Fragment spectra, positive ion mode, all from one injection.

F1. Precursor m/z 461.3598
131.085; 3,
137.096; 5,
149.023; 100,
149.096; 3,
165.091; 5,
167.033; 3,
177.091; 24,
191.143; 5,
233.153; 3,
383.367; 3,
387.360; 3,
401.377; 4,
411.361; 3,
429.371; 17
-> Tentative composition C29H49O4+. It comes off at 16.0 min.
Assigned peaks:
  191.143 = C13H19O+
  177.091 = C11H13O2+
  165.091 = C10H13O2+
  149.023 = C8H5O3+
  137.096 = C9H13O+

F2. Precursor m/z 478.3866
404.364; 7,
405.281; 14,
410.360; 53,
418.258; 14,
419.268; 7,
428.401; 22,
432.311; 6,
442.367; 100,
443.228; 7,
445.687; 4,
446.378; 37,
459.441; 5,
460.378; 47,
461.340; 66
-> The ion is C29H52NO4+. It comes off at 11.7 min.
Assigned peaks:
  460.378 = C29H50NO3+ (loss of H2O)
  442.367 = C29H48NO2+ (loss of 2 H2O)
  410.360 = C25H48NO3+ (loss of C4H4O)

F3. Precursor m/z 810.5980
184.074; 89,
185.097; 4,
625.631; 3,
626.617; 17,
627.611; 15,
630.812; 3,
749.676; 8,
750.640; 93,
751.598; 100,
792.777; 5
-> Level 3: PC 38:4 | C46H84NO8P | [M+H]+. It comes off at 20.7 min.
Assigned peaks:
  751.598 = C45H84O6P+ (loss of CHNO2)

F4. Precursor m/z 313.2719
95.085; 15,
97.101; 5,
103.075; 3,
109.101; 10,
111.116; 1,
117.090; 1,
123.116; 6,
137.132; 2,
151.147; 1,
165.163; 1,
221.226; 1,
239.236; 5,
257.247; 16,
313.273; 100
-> The ion is C19H37O3+. Class: Glycerolipids. It comes off at 23.1 min.
Assigned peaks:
  313.273 = C19H37O3+ (precursor)
  257.247 = C16H33O2+ (loss of C3H4O)
  239.236 = C16H31O+ (loss of C3H6O2)
  221.226 = C16H29+ (loss of C3H8O3)
  165.163 = C12H21+ (loss of C7H16O3)
  151.147 = C11H19+ (loss of C8H18O3)
  137.132 = C10H17+ (loss of C9H20O3)
  123.116 = C9H15+ (loss of C10H22O3)
  117.090 = C6H13O2+ (loss of C13H24O)
  111.116 = C8H15+
  109.101 = C8H13+
  103.075 = C5H11O2+
  97.101 = C7H13+
  95.085 = C7H11+

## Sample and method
Instrument: LTQ Velos ETD
Study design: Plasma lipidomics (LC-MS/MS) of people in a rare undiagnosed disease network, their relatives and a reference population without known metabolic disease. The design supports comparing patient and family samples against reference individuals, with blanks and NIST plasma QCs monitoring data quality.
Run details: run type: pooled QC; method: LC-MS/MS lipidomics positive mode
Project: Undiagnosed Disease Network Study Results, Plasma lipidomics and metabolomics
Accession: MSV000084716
